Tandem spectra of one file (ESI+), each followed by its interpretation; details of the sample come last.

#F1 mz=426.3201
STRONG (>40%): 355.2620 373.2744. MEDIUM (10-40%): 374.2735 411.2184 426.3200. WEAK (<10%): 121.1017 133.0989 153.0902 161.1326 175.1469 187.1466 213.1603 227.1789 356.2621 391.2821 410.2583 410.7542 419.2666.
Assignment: Level 3: C24H40O5 | [M+NH4]+ | cholic acid or isomer | CC(CCC(=O)O)C1CCC2C3C(O)CC4CC(O)CCC4(C)C3CC(O)C12C. Elutes at 340 s.
Peak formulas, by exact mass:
  121.1017 = C9H13+
  161.1326 = C12H17+
  227.1789 = C17H23+ (loss of C7H21NO5)
  355.2620 = C24H35O2+ (loss of H9NO3)
  373.2744 = C24H37O3+ (loss of 2 H2O + NH3)
  391.2821 = C24H39O4+ (loss of H2O + NH3)
  426.3200 = C24H44NO5+ (precursor)

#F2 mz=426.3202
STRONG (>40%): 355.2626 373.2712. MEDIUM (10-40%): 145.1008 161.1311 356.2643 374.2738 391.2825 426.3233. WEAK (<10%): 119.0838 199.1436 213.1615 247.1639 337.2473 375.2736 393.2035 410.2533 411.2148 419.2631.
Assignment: cholic acid, CC(CCC(=O)O)C1CCC2C3C(O)CC4CC(O)CCC4(C)C3CC(O)C12C or a close isomer (C24H40O5, [M+NH4]+). Confidence 0.94. Elutes at 341 s.
Ranked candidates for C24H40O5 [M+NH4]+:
  cholic acid, CC(CCC(=O)O)C1CCC2C3C(O)CC4CC(O)CCC4(C)C3CC(O)C12C: 0.43
  Muricholic acid, CC(CCC(=O)O)C1CCC2C3C(O)C(O)C4CC(O)CCC4(C)C3CCC12C: 0.10
  CC(CCC(=O)O)C1C(O)CC2C3C(O)CC4CCCCC4(C)C3CC(O)C21C: 0.07
  CC(CCC(=O)O)C1CC(O)C2C3CCC4CC(O)CCC4(C)C3C(O)CC12C: 0.05
  1,3,12-Trihydroxycholan-24-oic acid, CC(CCC(=O)O)C1CCC2C3CCC4CC(O)CC(O)C4(C)C3CC(O)C12C: 0.04
  other: 0.31
Peak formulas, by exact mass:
  119.0838 = C9H11+
  145.1008 = C11H13+
  161.1311 = C12H17+
  213.1615 = C16H21+
  355.2626 = C24H35O2+ (loss of H9NO3)
  373.2712 = C24H37O3+ (loss of 2 H2O + NH3)
  391.2825 = C24H39O4+ (loss of H2O + NH3)
  426.3233 = C24H44NO5+ (precursor)

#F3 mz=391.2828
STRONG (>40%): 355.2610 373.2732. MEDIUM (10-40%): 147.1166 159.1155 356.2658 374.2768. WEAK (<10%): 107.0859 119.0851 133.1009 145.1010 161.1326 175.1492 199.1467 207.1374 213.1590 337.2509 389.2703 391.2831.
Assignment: The ion is C24H39O4+. Confidence 1.00. Elutes at 342 s.
Peak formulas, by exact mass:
  107.0859 = C8H11+
  119.0851 = C9H11+
  133.1009 = C10H13+
  145.1010 = C11H13+
  147.1166 = C11H15+
  159.1155 = C12H15+
  161.1326 = C12H17+
  199.1467 = C15H19+ (loss of C9H20O4)
  207.1374 = C13H19O2+ (loss of C11H20O2)
  337.2509 = C24H33O+ (loss of 3 H2O)
  355.2610 = C24H35O2+ (loss of 2 H2O)
  373.2732 = C24H37O3+ (loss of H2O)
  391.2831 = C24H39O4+ (precursor)

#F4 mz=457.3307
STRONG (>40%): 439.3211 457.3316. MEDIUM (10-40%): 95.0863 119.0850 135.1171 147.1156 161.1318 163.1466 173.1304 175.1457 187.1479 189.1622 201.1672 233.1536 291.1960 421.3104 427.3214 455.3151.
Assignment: The ion is C29H45O4+. Confidence 1.00. Elutes at 348 s.
Peak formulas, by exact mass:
  95.0863 = C7H11+
  119.0850 = C9H11+
  135.1171 = C10H15+
  147.1156 = C11H15+
  161.1318 = C12H17+
  163.1466 = C12H19+
  173.1304 = C13H17+
  187.1479 = C14H19+
  189.1622 = C14H21+
  233.1536 = C15H21O2+
  291.1960 = C18H27O3+ (loss of C11H18O)
  421.3104 = C29H41O2+ (loss of 2 H2O)
  427.3214 = C28H43O3+ (loss of CH2O)
  439.3211 = C29H43O3+ (loss of H2O)
  457.3316 = C29H45O4+ (precursor)

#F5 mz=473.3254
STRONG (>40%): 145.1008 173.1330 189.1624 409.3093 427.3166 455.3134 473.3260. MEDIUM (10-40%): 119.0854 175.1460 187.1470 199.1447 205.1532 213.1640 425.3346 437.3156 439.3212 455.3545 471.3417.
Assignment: The ion is C29H45O5+. Confidence 0.97. Elutes at 348 s.
Peak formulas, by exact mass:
  119.0854 = C9H11+
  145.1008 = C11H13+
  173.1330 = C13H17+
  175.1460 = C13H19+
  187.1470 = C14H19+
  189.1624 = C14H21+
  213.1640 = C16H21+
  409.3093 = C28H41O2+ (loss of CH2O2 + H2O)
  427.3166 = C28H43O3+ (loss of CH2O2)
  455.3134 = C29H43O4+ (loss of H2O)
  473.3260 = C29H45O5+ (precursor)

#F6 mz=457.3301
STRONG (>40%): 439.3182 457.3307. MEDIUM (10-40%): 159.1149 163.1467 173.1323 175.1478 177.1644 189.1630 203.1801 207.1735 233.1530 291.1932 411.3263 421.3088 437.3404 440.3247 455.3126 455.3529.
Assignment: The ion is C29H45O4+. Confidence 1.00. Elutes at 349 s.
Peak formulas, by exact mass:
  159.1149 = C12H15+
  163.1467 = C12H19+
  173.1323 = C13H17+
  175.1478 = C13H19+
  177.1644 = C13H21+
  189.1630 = C14H21+
  203.1801 = C15H23+
  207.1735 = C14H23O+
  233.1530 = C15H21O2+
  291.1932 = C18H27O3+ (loss of C11H18O)
  411.3263 = C28H43O2+ (loss of CH2O2)
  421.3088 = C29H41O2+ (loss of 2 H2O)
  439.3182 = C29H43O3+ (loss of H2O)
  457.3307 = C29H45O4+ (precursor)

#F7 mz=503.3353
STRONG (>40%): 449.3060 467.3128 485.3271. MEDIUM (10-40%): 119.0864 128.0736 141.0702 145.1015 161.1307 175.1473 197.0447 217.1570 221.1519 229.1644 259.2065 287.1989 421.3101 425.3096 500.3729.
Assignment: The ion is C30H47O6+. Confidence 0.98. Elutes at 353 s.
Peak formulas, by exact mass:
  119.0864 = C9H11+
  141.0702 = C11H9+
  145.1015 = C11H13+
  161.1307 = C12H17+
  175.1473 = C13H19+
  197.0447 = C9H9O5+
  217.1570 = C15H21O+
  221.1519 = C14H21O2+
  259.2065 = C18H27O+
  287.1989 = C19H27O2+
  421.3101 = C29H41O2+ (loss of CH6O4)
  449.3060 = C30H41O3+ (loss of 3 H2O)
  467.3128 = C30H43O4+ (loss of 2 H2O)
  485.3271 = C30H45O5+ (loss of H2O)

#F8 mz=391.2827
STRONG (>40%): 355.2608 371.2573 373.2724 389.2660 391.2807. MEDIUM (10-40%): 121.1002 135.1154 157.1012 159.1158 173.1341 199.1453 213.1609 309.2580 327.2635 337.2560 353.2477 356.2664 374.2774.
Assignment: The ion is C24H39O4+. Confidence 1.00. Elutes at 362 s.
Peak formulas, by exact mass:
  121.1002 = C9H13+
  135.1154 = C10H15+
  157.1012 = C12H13+
  159.1158 = C12H15+
  309.2580 = C23H33+ (loss of CH6O4)
  355.2608 = C24H35O2+ (loss of 2 H2O)
  373.2724 = C24H37O3+ (loss of H2O)
  391.2807 = C24H39O4+ (precursor)

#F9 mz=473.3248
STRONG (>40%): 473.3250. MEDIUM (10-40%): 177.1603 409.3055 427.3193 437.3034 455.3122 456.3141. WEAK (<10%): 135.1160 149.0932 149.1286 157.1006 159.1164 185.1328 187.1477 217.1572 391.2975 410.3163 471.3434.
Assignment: The ion is C29H45O5+. Confidence 0.99. Elutes at 364 s.
Peak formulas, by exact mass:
  135.1160 = C10H15+
  157.1006 = C12H13+
  159.1164 = C12H15+
  185.1328 = C14H17+
  187.1477 = C14H19+
  217.1572 = C15H21O+
  391.2975 = C28H39O+ (loss of CH6O4)
  409.3055 = C28H41O2+ (loss of CH2O2 + H2O)
  427.3193 = C28H43O3+ (loss of CH2O2)
  437.3034 = C29H41O3+ (loss of 2 H2O)
  455.3122 = C29H43O4+ (loss of H2O)
  473.3250 = C29H45O5+ (precursor)

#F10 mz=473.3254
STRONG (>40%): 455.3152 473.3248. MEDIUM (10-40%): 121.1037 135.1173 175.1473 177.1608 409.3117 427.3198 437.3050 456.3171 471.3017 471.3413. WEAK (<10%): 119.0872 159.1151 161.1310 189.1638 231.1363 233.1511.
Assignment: The ion is C29H45O5+. Confidence 0.99. Elutes at 366 s.
Peak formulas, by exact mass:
  135.1173 = C10H15+
  159.1151 = C12H15+
  161.1310 = C12H17+
  175.1473 = C13H19+
  189.1638 = C14H21+
  231.1363 = C15H19O2+
  233.1511 = C15H21O2+
  409.3117 = C28H41O2+ (loss of CH2O2 + H2O)
  427.3198 = C28H43O3+ (loss of CH2O2)
  437.3050 = C29H41O3+ (loss of 2 H2O)
  455.3152 = C29H43O4+ (loss of H2O)
  473.3248 = C29H45O5+ (precursor)

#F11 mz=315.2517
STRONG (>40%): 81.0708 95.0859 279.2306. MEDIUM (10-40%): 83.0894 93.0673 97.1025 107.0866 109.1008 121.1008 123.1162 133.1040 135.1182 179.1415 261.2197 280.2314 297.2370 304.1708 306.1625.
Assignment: The ion is C18H35O4+. May be an in-source fragment. Confidence 1.00. Elutes at 368 s.
Peak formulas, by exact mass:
  81.0708 = C6H9+
  95.0859 = C7H11+
  107.0866 = C8H11+
  109.1008 = C8H13+
  121.1008 = C9H13+ (loss of C9H22O4)
  123.1162 = C9H15+ (loss of C9H20O4)
  261.2197 = C18H29O+ (loss of 3 H2O)
  279.2306 = C18H31O2+ (loss of 2 H2O)

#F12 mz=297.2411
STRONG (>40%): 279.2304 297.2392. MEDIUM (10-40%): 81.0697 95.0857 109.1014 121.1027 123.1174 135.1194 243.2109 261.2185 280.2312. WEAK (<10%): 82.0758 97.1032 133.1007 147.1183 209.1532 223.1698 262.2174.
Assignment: The ion is C18H33O3+. May be an in-source fragment. Confidence 1.00. Elutes at 369 s.
Peak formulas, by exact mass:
  81.0697 = C6H9+
  95.0857 = C7H11+
  109.1014 = C8H13+ (loss of C10H20O3)
  123.1174 = C9H15+ (loss of C9H18O3)
  133.1007 = C10H13+ (loss of C8H20O3)
  209.1532 = C13H21O2+ (loss of C5H12O)
  223.1698 = C14H23O2+ (loss of C4H10O)
  243.2109 = C18H27+ (loss of 3 H2O)
  261.2185 = C18H29O+ (loss of 2 H2O)
  279.2304 = C18H31O2+ (loss of H2O)
  297.2392 = C18H33O3+ (precursor)

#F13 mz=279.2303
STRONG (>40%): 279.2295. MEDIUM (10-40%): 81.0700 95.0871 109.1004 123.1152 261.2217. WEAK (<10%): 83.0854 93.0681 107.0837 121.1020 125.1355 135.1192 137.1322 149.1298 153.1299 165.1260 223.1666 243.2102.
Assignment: The ion is C18H31O2+. Confidence 1.00. May be an in-source fragment of F11. Elutes at 369 s.
Peak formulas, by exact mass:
  81.0700 = C6H9+ (loss of C12H22O2)
  83.0854 = C6H11+ (loss of C12H20O2)
  93.0681 = C7H9+ (loss of C11H22O2)
  107.0837 = C8H11+ (loss of C10H20O2)
  109.1004 = C8H13+ (loss of C10H18O2)
  121.1020 = C9H13+ (loss of C9H18O2)
  123.1152 = C9H15+ (loss of C9H16O2)
  137.1322 = C10H17+ (loss of C8H14O2)
  165.1260 = C11H17O+ (loss of C7H14O)
  223.1666 = C14H23O2+ (loss of C4H8)
  243.2102 = C18H27+ (loss of 2 H2O)
  261.2217 = C18H29O+ (loss of H2O)
  279.2295 = C18H31O2+ (precursor)

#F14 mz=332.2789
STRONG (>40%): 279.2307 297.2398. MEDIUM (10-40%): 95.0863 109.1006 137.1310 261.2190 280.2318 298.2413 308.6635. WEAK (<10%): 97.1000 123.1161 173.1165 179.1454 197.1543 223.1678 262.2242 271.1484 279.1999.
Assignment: Likely formula C18H34O4 ([M+NH4]+, ion C18H38NO4+). Confidence 0.94. Elutes at 369 s.
Peak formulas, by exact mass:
  95.0863 = C7H11+
  97.1000 = C7H13+
  109.1006 = C8H13+
  123.1161 = C9H15+
  137.1310 = C10H17+ (loss of C8H21NO4)
  173.1165 = C9H17O3+ (loss of C9H21NO)
  261.2190 = C18H29O+ (loss of H9NO3)
  279.2307 = C18H31O2+ (loss of 2 H2O + NH3)
  297.2398 = C18H33O3+ (loss of H2O + NH3)

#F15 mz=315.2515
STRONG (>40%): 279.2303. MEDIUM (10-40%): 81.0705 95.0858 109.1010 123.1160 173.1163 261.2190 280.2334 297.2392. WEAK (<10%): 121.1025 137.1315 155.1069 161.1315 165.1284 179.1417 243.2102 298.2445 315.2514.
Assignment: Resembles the [M+H]+ spectrum of FA 18:2;O (m/z 297.2424); the precursor differs by +H2O. Ion formula C18H35O4+. Treat the relationship as a lead only. Elutes at 370 s.
Peak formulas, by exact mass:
  81.0705 = C6H9+
  95.0858 = C7H11+
  109.1010 = C8H13+
  123.1160 = C9H15+ (loss of C9H20O4)
  137.1315 = C10H17+ (loss of C8H18O4)
  161.1315 = C12H17+ (loss of C6H18O4)
  243.2102 = C18H27+ (loss of H8O4)
  261.2190 = C18H29O+ (loss of 3 H2O)
  279.2303 = C18H31O2+ (loss of 2 H2O)
  297.2392 = C18H33O3+ (loss of H2O)
  315.2514 = C18H35O4+ (precursor)

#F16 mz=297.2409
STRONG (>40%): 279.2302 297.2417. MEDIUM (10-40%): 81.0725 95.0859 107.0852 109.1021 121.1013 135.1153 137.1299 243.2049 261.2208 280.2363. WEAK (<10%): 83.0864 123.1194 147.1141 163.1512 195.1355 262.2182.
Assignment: The ion is C18H33O3+. May be an in-source fragment. Confidence 1.00. Elutes at 370 s.
Peak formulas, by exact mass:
  83.0864 = C6H11+
  95.0859 = C7H11+
  107.0852 = C8H11+ (loss of C10H22O3)
  109.1021 = C8H13+ (loss of C10H20O3)
  121.1013 = C9H13+ (loss of C9H20O3)
  135.1153 = C10H15+ (loss of C8H18O3)
  195.1355 = C12H19O2+ (loss of C6H14O)
  261.2208 = C18H29O+ (loss of 2 H2O)
  279.2302 = C18H31O2+ (loss of H2O)
  297.2417 = C18H33O3+ (precursor)

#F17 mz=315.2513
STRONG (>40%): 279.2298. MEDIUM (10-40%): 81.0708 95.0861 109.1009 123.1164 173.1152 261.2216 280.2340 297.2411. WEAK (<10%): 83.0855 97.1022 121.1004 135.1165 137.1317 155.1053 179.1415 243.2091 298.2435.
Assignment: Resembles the [M+H]+ spectrum of FA 18:2;O (m/z 297.2424); the precursor differs by +H2O. Ion formula C18H35O4+. The scaffold is a hypothesis. Elutes at 371 s.
Peak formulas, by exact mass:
  81.0708 = C6H9+
  83.0855 = C6H11+
  95.0861 = C7H11+
  97.1022 = C7H13+
  109.1009 = C8H13+
  121.1004 = C9H13+ (loss of C9H22O4)
  123.1164 = C9H15+ (loss of C9H20O4)
  135.1165 = C10H15+ (loss of C8H20O4)
  137.1317 = C10H17+ (loss of C8H18O4)
  243.2091 = C18H27+ (loss of H8O4)
  261.2216 = C18H29O+ (loss of 3 H2O)
  279.2298 = C18H31O2+ (loss of 2 H2O)
  297.2411 = C18H33O3+ (loss of H2O)

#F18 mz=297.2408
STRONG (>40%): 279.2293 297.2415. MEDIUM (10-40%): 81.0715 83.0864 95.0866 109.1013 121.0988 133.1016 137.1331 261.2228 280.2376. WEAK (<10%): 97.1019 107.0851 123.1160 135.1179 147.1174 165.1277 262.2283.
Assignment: The ion is C18H33O3+. Confidence 1.00. Elutes at 371 s.
Peak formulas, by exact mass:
  83.0864 = C6H11+
  95.0866 = C7H11+
  97.1019 = C7H13+
  107.0851 = C8H11+ (loss of C10H22O3)
  109.1013 = C8H13+ (loss of C10H20O3)
  123.1160 = C9H15+ (loss of C9H18O3)
  133.1016 = C10H13+ (loss of C8H20O3)
  137.1331 = C10H17+ (loss of C8H16O3)
  147.1174 = C11H15+ (loss of C7H18O3)
  165.1277 = C11H17O+ (loss of C7H16O2)
  279.2293 = C18H31O2+ (loss of H2O)
  297.2415 = C18H33O3+ (precursor)

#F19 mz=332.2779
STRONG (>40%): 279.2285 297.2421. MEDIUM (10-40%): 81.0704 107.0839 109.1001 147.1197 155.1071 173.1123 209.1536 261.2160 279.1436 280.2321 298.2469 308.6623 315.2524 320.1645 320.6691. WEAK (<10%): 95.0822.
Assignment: Likely formula C18H34O4 ([M+NH4]+, ion C18H38NO4+). Confidence 0.95. Elutes at 372 s.
Peak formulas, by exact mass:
  81.0704 = C6H9+
  107.0839 = C8H11+
  109.1001 = C8H13+
  155.1071 = C9H15O2+ (loss of C9H23NO2)
  279.2285 = C18H31O2+ (loss of 2 H2O + NH3)
  297.2421 = C18H33O3+ (loss of H2O + NH3)
  315.2524 = C18H35O4+ (loss of NH3)

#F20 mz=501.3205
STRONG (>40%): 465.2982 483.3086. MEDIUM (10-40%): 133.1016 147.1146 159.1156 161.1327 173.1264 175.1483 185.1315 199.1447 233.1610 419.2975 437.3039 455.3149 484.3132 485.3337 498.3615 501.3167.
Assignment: The ion is C30H45O6+. Confidence 1.00. Elutes at 376 s.
Peak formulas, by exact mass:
  133.1016 = C10H13+
  159.1156 = C12H15+
  161.1327 = C12H17+
  175.1483 = C13H19+
  185.1315 = C14H17+
  437.3039 = C29H41O3+ (loss of CH2O2 + H2O)
  455.3149 = C29H43O4+ (loss of CH2O2)
  465.2982 = C30H41O4+ (loss of 2 H2O)
  483.3086 = C30H43O5+ (loss of H2O)
  501.3167 = C30H45O6+ (precursor)

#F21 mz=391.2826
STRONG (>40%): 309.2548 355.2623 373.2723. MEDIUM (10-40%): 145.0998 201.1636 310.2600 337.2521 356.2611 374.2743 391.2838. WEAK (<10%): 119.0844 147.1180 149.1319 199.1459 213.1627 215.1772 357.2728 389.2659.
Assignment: Level 3: C24H38O4 | [M+H]+ | 12-Ketolithocholic acid or isomer | CC(CCC(=O)O)C1CCC2C3CCC4CC(O)CCC4(C)C3CC(=O)C12C. Elutes at 376 s.
Peak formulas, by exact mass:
  145.0998 = C11H13+
  149.1319 = C11H17+
  199.1459 = C15H19+ (loss of C9H20O4)
  201.1636 = C15H21+ (loss of C9H18O4)
  213.1627 = C16H21+ (loss of C8H18O4)
  215.1772 = C16H23+ (loss of C8H16O4)
  309.2548 = C23H33+ (loss of CH6O4)
  337.2521 = C24H33O+ (loss of 3 H2O)
  355.2623 = C24H35O2+ (loss of 2 H2O)
  373.2723 = C24H37O3+ (loss of H2O)
  391.2838 = C24H39O4+ (precursor)

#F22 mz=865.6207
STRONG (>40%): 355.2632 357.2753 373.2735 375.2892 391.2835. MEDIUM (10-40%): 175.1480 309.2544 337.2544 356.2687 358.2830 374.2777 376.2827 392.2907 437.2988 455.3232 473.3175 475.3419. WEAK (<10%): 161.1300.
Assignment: Unknown. Elutes at 376 s.

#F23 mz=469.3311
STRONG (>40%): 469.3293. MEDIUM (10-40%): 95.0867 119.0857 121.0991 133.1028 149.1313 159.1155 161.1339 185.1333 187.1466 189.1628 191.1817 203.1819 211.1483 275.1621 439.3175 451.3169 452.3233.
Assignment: The ion is C30H45O4+. Confidence 0.96. Elutes at 377 s.
Peak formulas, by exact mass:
  119.0857 = C9H11+
  149.1313 = C11H17+
  159.1155 = C12H15+
  185.1333 = C14H17+
  187.1466 = C14H19+
  189.1628 = C14H21+
  211.1483 = C16H19+
  275.1621 = C17H23O3+ (loss of C13H22O)
  439.3175 = C29H43O3+ (loss of CH2O)
  451.3169 = C30H43O3+ (loss of H2O)
  469.3293 = C30H45O4+ (precursor)

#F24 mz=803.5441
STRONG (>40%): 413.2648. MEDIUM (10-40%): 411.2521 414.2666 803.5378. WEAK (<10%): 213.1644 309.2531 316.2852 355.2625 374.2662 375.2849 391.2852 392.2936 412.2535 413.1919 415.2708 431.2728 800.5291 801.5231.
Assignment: The ion is C48H76NaO8+. Confidence 1.00. Elutes at 383 s.

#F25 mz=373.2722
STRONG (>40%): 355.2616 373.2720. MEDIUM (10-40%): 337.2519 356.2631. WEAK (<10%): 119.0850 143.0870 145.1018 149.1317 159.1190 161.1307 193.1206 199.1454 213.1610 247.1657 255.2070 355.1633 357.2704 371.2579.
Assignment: The ion is C24H37O3+. Confidence 0.95. Elutes at 389 s.
Peak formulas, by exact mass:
  119.0850 = C9H11+
  145.1018 = C11H13+
  149.1317 = C11H17+
  161.1307 = C12H17+
  193.1206 = C12H17O2+ (loss of C12H20O)
  337.2519 = C24H33O+ (loss of 2 H2O)
  355.2616 = C24H35O2+ (loss of H2O)
  373.2720 = C24H37O3+ (precursor)

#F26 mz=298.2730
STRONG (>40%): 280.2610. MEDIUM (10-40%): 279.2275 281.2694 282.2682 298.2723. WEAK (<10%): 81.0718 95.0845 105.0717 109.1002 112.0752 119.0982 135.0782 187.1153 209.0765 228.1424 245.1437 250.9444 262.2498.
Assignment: The ion is C18H36NO2+. Confidence 0.98. Elutes at 391 s.
Peak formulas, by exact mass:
  95.0845 = C7H11+
  109.1002 = C8H13+ (loss of C10H23NO2)
  112.0752 = C6H10NO+ (loss of C12H26O)
  262.2498 = C18H32N+ (loss of 2 H2O)
  280.2610 = C18H34NO+ (loss of H2O)
  298.2723 = C18H36NO2+ (precursor)

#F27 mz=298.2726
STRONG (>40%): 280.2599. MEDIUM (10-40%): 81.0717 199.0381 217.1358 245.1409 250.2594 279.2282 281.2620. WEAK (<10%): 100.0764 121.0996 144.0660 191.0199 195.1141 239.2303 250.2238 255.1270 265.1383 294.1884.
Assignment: The ion is C18H36NO2+. Confidence 0.99. Elutes at 394 s.
Peak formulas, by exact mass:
  100.0764 = C5H10NO+ (loss of C13H26O)
  121.0996 = C9H13+ (loss of C9H23NO2)
  280.2599 = C18H34NO+ (loss of H2O)

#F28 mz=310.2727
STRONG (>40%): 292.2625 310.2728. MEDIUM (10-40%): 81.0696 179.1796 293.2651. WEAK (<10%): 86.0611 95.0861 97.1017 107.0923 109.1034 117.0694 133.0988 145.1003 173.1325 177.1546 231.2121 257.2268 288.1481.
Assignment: The ion is C19H36NO2+. Confidence 1.00. Elutes at 397 s.
Peak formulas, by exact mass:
  81.0696 = C6H9+
  86.0611 = C4H8NO+
  95.0861 = C7H11+
  117.0694 = C9H9+ (loss of C10H27NO2)
  145.1003 = C11H13+ (loss of C8H23NO2)
  179.1796 = C13H23+ (loss of C6H13NO2)
  257.2268 = C19H29+ (loss of 2 H2O + NH3)
  292.2625 = C19H34NO+ (loss of H2O)
  310.2728 = C19H36NO2+ (precursor)

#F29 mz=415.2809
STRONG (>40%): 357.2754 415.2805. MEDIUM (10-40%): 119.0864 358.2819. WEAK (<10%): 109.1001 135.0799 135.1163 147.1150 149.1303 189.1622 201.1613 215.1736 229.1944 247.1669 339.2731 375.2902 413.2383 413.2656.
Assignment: C24H40O4, [M+Na]+: Deoxycholic acid or an isomer (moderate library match). CC(CCC(=O)O)C1CCC2C3CCC4CC(O)CCC4(C)C3CC(O)C12C Alternative with the same formula: Isodeoxycholic acid (CC(CCC(=O)O)C1CCC2C3C(O)CC4CCCCC4(C)C3CC(O)C12C). Elutes at 411 s.
Peak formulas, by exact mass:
  109.1001 = C8H13+
  119.0864 = C9H11+
  135.1163 = C10H15+
  375.2902 = C24H39O3+ (loss of HNaO)
  415.2805 = C24H40NaO4+ (precursor)

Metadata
Sample origin: Mus musculus
MS platform: maXis
Study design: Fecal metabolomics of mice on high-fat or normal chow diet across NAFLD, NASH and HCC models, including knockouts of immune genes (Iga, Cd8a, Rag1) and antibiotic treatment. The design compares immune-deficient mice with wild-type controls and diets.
Treatment: normal chow diet
Time: 6 months
Strain: C57Bl/6
Material: feces
Method: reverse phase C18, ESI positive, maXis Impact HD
Extract: ethanol-water (9:1)
Antibiotics: none
Data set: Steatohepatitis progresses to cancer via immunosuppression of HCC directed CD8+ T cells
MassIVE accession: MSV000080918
